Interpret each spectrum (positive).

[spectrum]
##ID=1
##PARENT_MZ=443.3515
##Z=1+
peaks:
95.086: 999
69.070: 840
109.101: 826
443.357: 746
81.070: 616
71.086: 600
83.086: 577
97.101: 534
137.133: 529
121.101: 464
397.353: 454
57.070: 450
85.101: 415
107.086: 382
No annotation. Retention 494 s.

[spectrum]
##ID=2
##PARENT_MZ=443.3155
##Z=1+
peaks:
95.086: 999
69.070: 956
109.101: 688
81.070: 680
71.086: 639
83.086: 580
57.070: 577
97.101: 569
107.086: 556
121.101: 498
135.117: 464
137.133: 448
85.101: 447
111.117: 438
No confident match or formula. Retention 494 s.

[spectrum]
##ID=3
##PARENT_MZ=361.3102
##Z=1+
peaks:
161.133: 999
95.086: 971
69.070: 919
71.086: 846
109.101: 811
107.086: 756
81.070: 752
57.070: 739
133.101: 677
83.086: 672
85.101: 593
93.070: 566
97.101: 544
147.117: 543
Fragment formulas: 161.133 C12H17+, 95.086 C7H11+, 69.070 C5H9+. Tentative composition C24H41O2+. Confidence 0.77. Retention 496 s.

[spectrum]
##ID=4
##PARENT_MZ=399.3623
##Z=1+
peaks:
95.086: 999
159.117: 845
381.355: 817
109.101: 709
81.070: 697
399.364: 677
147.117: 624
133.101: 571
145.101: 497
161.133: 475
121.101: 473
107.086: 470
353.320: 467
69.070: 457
Assigned ions: 159.117 C12H15+, 109.101 C8H13+, 95.086 C7H11+, 81.070 C6H9+. Ion formula C28H47O+; adduct and structure open. Confidence 1.00. Retention 496 s.

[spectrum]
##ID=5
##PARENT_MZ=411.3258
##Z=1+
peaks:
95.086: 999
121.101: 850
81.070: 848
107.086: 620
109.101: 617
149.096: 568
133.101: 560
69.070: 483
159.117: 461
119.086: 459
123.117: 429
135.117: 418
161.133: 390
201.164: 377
Assigned ions: 107.086 C8H11+, 95.086 C7H11+, 81.070 C6H9+. Ion formula C28H43O2+; adduct and structure open. Confidence 1.00. Retention 496 s.

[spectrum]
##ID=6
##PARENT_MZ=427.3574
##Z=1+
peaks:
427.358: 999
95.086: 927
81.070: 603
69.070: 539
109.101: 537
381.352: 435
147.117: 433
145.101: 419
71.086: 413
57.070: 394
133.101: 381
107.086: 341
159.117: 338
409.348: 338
Main product ions: 109.101 C8H13+, 95.086 C7H11+, 81.070 C6H9+, 69.070 C5H9+. Ion formula C29H47O2+; adduct and structure open. Confidence 0.98. Retention 497 s.
Ranked candidates for C29H46O2 [M+H]+: CCC(CCC(C)C1CCC2(C)C1CCC1C2CC(=O)C2=CC(=O)CCC21C)C(C)C 0.07 | CCC(CCC(C)C1CCC2C3=CC(=O)C4CC(=O)CCC4(C)C3CCC21C)C(C)C (in silico) 0.06 | other 0.87

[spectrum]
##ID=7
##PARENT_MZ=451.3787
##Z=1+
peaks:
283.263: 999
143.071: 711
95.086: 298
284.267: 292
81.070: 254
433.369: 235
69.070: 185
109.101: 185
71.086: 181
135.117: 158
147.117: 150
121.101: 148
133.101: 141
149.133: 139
Main product ions: 283.263 C18H35O2+, 143.071 C7H11O3+, 95.086 C7H11+, 81.070 C6H9+. Level 4: C28H51O4+. Retention 497 s.

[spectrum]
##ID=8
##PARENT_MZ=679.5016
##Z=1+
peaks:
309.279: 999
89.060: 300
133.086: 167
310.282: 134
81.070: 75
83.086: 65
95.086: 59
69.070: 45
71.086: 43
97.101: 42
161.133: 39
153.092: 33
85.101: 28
Assigned ions: 309.279 C20H37O2+, 89.060 C4H9O2+. Ion formula C36H71O11+; adduct and structure open. Likely class: Fatty Acyls. Confidence 0.90. Retention 498 s.

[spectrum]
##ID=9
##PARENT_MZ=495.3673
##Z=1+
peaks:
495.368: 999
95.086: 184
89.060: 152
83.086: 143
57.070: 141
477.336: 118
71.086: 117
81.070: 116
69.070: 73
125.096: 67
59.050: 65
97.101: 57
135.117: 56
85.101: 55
Fragment formulas: 95.086 C7H11+, 83.086 C6H11+, 81.070 C6H9+, 71.086 C5H11+, 69.070 C5H9+, 57.070 C4H9+. Best formula C29H50O6 as [M+H]+; not identified further. Retention 501 s.

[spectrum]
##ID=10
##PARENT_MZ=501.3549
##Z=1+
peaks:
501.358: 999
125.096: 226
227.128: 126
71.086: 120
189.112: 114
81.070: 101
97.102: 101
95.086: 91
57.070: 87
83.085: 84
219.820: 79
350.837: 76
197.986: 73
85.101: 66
Ion formula C29H50NaO5+; adduct and structure open. This ion alone may not settle the call. Confidence 0.91. Retention 502 s.

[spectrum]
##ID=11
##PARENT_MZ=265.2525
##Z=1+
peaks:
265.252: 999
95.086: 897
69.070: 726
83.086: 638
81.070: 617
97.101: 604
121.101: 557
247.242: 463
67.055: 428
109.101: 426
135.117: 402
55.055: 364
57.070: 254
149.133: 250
Fragments: 95.086 C7H11+, 83.086 C6H11+, 81.070 C6H9+, 69.070 C5H9+. C18H34O2, seen as [M+H-H2O]+: FA 18:1. Retention 503 s.

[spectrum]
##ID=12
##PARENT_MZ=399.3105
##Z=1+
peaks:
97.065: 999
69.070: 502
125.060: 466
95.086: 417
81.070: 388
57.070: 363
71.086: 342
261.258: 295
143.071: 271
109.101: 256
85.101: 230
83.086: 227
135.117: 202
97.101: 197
Peaks explained: 97.065 C6H9O+, 69.070 C5H9+. Tentative composition C23H43O5+. Confidence 0.74. Retention 504 s.

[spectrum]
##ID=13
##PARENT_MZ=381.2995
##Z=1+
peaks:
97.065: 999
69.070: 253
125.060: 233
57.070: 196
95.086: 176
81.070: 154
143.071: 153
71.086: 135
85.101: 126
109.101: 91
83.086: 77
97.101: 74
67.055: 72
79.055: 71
Main product ions: 125.060 C7H9O2+, 97.065 C6H9O+, 69.070 C5H9+. Ion formula C23H41O4+; adduct and structure open. Confidence 0.99. Retention 504 s.

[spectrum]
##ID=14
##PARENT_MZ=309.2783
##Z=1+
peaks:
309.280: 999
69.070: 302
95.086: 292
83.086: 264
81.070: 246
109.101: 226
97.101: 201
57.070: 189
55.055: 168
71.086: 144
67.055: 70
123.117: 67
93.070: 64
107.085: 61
Peaks explained: 95.086 C7H11+, 83.086 C6H11+, 81.070 C6H9+, 69.070 C5H9+. Ion formula C20H37O2+; adduct and structure open. Confidence 1.00. Retention 505 s.

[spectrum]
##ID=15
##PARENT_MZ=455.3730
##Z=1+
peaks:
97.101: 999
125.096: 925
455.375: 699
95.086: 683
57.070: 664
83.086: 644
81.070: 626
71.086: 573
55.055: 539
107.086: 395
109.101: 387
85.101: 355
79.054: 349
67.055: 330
Main product ions: 97.101 C7H13+, 95.086 C7H11+. Tentative composition C27H51O5+. Likely class: Glycerolipids. Confidence 0.88. Retention 507 s.

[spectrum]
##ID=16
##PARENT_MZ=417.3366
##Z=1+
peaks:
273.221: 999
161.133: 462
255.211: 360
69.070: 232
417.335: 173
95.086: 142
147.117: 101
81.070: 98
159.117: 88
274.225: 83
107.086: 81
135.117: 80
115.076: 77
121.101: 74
Main product ions: 273.221 C19H29O+, 255.211 C19H27+, 161.133 C12H17+, 69.070 C5H9+. Level 2: Tigogenin | C27H44O3 | [M+H]+ | CC1CCC2(OC1)OC1CC3C4CCC5CC(O)CCC5(C)C4CCC3(C)C1C2C Stereochemistry is not determined. Retention 510 s.

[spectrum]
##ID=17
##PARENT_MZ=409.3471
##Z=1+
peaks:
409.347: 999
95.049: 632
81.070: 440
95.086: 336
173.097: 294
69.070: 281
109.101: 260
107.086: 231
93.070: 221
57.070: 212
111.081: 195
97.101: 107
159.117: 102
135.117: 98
Main product ions: 173.097 C12H13O+, 109.101 C8H13+, 95.086 C7H11+, 95.049 C6H7O+, 81.070 C6H9+, 69.070 C5H9+. Tentative composition C29H45O+. Confidence 0.63. Retention 511 s.

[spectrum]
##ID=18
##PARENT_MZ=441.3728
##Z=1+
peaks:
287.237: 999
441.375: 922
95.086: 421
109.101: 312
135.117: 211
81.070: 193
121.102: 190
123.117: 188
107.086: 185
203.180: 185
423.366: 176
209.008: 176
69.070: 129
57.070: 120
Assigned ions: 287.237 C20H31O+, 95.086 C7H11+. C30H49O2+; most likely C30H48O2 as [M+H]+. No structure assigned. Confidence 0.92. Retention 511 s.

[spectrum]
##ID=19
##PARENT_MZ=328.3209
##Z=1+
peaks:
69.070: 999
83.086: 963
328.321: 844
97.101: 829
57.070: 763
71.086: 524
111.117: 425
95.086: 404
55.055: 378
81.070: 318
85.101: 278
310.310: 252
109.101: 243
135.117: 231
Fragments: 111.117 C8H15+, 97.101 C7H13+, 83.086 C6H11+, 71.086 C5H11+, 69.070 C5H9+, 57.070 C4H9+. Ion formula C20H42NO2+; adduct and structure open. Likely class: Fatty Acyls. Confidence 1.00. Retention 511 s.

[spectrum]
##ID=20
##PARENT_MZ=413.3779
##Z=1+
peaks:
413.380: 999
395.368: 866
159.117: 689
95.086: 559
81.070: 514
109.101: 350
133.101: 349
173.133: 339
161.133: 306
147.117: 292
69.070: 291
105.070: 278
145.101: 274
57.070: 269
Assigned ions: 395.368 C29H47+, 159.117 C12H15+, 95.086 C7H11+. Ion formula C29H49O+; adduct and structure open. Confidence 1.00. Retention 512 s.

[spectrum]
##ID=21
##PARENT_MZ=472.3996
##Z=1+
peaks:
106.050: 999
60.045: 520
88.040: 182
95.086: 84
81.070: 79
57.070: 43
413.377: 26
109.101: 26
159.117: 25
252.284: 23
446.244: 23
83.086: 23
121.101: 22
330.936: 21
Fragment formulas: 106.050 C3H8NO3+, 95.086 C7H11+, 88.040 C3H6NO2+, 60.045 C2H6NO+. Ion formula C27H54NO5+; adduct and structure open. Confidence 0.99. Retention 513 s.

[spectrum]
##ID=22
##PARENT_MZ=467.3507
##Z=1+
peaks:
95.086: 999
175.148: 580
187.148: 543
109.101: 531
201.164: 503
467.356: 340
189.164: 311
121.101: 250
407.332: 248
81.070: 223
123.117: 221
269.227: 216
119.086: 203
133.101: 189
Main product ions: 187.148 C14H19+, 175.148 C13H19+, 95.086 C7H11+. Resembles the [M+H-H2O]+ spectrum of methyl betulonate (C=C(C)C1CCC2(C(=O)OC)CCC3(C)C(CCC4C5(C)CCC(=O)C(C)(C)C5CCC43C)C12, m/z 451.3571); the precursor differs by +O. That gives C31H47O3+. Likely change: an extra oxygen (hydroxylated or oxidized form). The scaffold is a hypothesis. Retention 514 s.

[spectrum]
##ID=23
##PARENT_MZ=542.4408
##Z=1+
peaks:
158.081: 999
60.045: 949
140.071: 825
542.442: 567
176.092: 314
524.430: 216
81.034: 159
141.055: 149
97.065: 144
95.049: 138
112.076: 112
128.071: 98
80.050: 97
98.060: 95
Main product ions: 158.081 C7H12NO3+, 140.071 C7H10NO2+, 60.045 C2H6NO+. Tentative composition C31H60NO6+. Confidence 0.78. Retention 514 s.

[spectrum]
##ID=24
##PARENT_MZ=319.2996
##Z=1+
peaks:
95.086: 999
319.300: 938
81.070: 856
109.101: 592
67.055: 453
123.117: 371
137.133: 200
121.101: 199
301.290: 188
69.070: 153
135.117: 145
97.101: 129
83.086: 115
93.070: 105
Assigned ions: 137.133 C10H17+, 123.117 C9H15+, 109.101 C8H13+, 95.086 C7H11+, 81.070 C6H9+, 67.055 C5H7+. Ion formula C22H39O+; adduct and structure open. Confidence 1.00. Retention 517 s.

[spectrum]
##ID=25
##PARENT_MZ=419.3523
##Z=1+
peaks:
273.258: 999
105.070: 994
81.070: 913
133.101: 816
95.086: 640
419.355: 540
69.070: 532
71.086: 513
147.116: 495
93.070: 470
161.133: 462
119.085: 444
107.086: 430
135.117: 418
Not annotated. Retention 518 s.

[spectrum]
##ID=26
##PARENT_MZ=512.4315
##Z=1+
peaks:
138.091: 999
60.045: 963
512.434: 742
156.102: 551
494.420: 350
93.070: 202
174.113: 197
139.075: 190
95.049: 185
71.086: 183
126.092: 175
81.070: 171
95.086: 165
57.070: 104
Tentative composition C30H58NO5+. This ion alone may not settle the call. Confidence 0.53. Retention 519 s.

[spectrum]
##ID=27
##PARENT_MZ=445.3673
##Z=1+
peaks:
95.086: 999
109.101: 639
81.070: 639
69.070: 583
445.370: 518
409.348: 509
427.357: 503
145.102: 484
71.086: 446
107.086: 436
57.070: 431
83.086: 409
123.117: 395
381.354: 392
Main product ions: 109.101 C8H13+, 95.086 C7H11+, 81.070 C6H9+, 69.070 C5H9+. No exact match. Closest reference: cholestan-6-oxo-3,5-diol (LMST01010126), CC(C)CCCC(C)C1CCC2C3CC(=O)C4(O)CC(O)CCC4(C)C3CCC12C ([M+H-H2O]+ 401.3414), shifted by +44.0262 (+C2H4O). Ion formula C29H49O3+. The scaffold is a hypothesis. Retention 525 s.

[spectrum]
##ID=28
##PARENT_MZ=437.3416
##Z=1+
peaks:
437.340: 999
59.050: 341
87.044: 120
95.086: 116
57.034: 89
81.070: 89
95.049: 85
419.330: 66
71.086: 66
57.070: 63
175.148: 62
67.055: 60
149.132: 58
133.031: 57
Assigned ions: 87.044 C4H7O2+, 59.050 C3H7O+. Tentative composition C30H45O2+. Confidence 0.69. Retention 536 s.

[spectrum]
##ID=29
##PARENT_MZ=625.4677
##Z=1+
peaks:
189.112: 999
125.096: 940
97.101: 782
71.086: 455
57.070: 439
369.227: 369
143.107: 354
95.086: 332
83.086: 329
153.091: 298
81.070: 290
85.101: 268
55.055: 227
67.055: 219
Ion formula C36H65O8+; adduct and structure open. This ion alone may not settle the call. Confidence 0.97. Retention 538 s.

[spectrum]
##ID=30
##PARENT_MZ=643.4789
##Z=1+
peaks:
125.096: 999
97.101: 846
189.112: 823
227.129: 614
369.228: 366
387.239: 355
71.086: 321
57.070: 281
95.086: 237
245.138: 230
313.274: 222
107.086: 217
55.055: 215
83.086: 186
Assigned ions: 189.112 C9H17O4+, 97.101 C7H13+. C36H67O9+; most likely C36H66O9 as [M+H]+. No structure assigned. Confidence 0.99. Retention 538 s.

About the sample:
Source: Homo sapiens
Acquired on: Q Exactive
Run details: material: feces; method: C18 RP-UHPLC Q Exactive positive; extract: 90% ethanol; swab type: S3
Project: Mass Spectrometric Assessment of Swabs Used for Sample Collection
